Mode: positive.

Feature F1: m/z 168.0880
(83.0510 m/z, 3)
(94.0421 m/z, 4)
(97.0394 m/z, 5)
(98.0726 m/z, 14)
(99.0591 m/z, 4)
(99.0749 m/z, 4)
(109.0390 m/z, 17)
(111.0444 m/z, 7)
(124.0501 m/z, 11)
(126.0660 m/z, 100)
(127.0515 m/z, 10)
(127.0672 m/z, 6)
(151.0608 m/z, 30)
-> C6H10N5O+; most likely C6H9N5O as [M+H]+. No structure assigned. Likely class: Diazines. Elutes at 1.1 min.
Peak assignments: 97.0394 = C4H5N2O+ (loss of C2H5N3); 109.0390 = C5H5N2O+ (loss of CH5N3); 124.0501 = C5H6N3O+ (loss of CH4N2); 126.0660 = C5H8N3O+ (loss of CH2N2); 151.0608 = C6H7N4O+ (loss of NH3)

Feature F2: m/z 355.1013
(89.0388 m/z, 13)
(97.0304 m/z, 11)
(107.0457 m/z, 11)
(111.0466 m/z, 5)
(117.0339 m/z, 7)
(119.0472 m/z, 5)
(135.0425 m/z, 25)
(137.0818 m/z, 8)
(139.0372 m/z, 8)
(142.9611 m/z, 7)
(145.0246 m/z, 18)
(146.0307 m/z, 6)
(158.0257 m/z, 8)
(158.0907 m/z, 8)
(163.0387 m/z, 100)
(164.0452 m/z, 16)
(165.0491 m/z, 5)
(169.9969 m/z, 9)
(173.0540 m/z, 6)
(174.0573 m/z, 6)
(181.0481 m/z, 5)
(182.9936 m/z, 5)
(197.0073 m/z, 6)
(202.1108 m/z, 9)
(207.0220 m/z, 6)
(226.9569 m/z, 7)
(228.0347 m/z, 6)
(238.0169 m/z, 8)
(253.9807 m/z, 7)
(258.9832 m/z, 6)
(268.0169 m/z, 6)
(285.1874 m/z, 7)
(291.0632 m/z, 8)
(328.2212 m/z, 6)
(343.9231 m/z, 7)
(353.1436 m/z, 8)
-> The ion is C16H19O9+. Likely class: Cinnamic acids and derivatives. Elutes at 2.1 min.
Peak assignments: 89.0388 = C7H5+; 117.0339 = C8H5O+; 137.0818 = C5H13O4+; 163.0387 = C9H7O3+ (loss of C7H12O6); 197.0073 = C8H5O6+ (loss of C8H14O3)

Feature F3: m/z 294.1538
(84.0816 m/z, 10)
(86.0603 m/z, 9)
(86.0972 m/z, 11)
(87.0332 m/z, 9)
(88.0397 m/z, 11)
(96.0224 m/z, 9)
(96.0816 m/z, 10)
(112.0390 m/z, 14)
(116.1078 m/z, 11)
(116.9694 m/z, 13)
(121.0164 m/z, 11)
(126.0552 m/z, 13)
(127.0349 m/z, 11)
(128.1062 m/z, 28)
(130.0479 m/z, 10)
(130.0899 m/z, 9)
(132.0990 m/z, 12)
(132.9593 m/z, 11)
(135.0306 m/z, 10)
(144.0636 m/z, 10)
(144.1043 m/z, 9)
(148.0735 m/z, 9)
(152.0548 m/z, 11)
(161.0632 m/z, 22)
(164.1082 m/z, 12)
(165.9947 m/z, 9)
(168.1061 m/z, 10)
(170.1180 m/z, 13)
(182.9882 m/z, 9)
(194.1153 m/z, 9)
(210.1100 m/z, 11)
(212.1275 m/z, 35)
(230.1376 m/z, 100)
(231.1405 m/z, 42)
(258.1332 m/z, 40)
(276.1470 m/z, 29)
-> C12H24NO7+; most likely C12H23NO7 as [M+H]+. No structure assigned. Elutes at 0.8 min.
Peak assignments: 84.0816 = C5H10N+; 86.0603 = C4H8NO+; 86.0972 = C5H12N+; 88.0397 = C3H6NO2+; 96.0816 = C6H10N+ (loss of C6H14O7); 112.0390 = C5H6NO2+ (loss of C7H18O5); 116.1078 = C6H14NO+ (loss of C6H10O6); 126.0552 = C6H8NO2+ (loss of C6H16O5); 128.1062 = C7H14NO+ (loss of C5H10O6); 135.0306 = C7H5NO2+•; 152.0548 = C4H10NO5+ (loss of C8H14O2); 170.1180 = C9H16NO2+ (loss of C3H8O5); 212.1275 = C11H18NO3+ (loss of CH6O4); 230.1376 = C11H20NO4+ (loss of CH2O2 + H2O); 258.1332 = C12H20NO5+ (loss of 2 H2O)
Candidates for C12H23NO7 [M+H]+, with the chance of each: CC(C)CC(NC(C=O)C(O)C(O)C(O)CO)C(=O)O 11%; CCC(C)C(NC(C=O)C(O)C(O)C(O)CO)C(=O)O (in silico) 9%; CC(C)CC(NCC(=O)C(O)C(O)C(O)CO)C(=O)O 4%; CC(C)(C)C(N)C(=O)OCC(=O)C(O)C(O)C(O)CO 3%; something else 73%

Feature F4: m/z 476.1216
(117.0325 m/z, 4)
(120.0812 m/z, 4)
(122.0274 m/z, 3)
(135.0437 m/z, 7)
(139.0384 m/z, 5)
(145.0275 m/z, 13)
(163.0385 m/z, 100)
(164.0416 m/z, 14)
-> The ion is C19H26NO11S+. Likely class: Carboxylic acids and derivatives. Elutes at 1.4 min.
Peak assignments: 120.0812 = C8H10N+; 135.0437 = C8H7O2+; 139.0384 = C7H7O3+; 145.0275 = C9H5O2+; 163.0385 = C9H7O3+

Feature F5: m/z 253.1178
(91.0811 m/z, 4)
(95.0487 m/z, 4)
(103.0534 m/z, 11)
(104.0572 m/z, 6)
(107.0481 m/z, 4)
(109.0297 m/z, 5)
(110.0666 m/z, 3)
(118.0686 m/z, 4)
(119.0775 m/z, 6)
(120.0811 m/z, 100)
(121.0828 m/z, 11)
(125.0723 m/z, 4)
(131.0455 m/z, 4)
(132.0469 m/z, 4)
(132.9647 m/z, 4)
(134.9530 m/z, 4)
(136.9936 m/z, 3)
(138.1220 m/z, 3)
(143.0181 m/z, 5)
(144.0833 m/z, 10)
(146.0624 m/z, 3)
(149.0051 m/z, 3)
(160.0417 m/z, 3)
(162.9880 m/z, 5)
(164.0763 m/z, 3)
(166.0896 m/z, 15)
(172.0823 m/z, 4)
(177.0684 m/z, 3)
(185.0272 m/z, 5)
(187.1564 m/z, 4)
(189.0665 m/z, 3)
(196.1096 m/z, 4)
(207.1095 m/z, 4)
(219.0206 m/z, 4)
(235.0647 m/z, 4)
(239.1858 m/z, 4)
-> C12H17N2O4+; most likely C12H16N2O4 as [M+H]+. No structure assigned. Likely class: Carboxylic acids and derivatives. Elutes at 2.5 min.
Peak assignments: 103.0534 = C8H7+ (loss of C4H10N2O4); 107.0481 = C7H7O+ (loss of C5H10N2O3); 120.0811 = C8H10N+ (loss of C4H7NO4); 131.0455 = C4H7N2O3+ (loss of C8H10O)

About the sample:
Organism or sample type: Solanum tuberosum
Acquired on: maXis Impact
Preparation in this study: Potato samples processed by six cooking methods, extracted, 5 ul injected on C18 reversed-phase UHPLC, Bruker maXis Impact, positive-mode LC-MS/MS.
Material: potato tuber
Treatment: raw (unprocessed)
Flesh color: Red
Method: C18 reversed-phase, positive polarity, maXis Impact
Strain: All Red
Study: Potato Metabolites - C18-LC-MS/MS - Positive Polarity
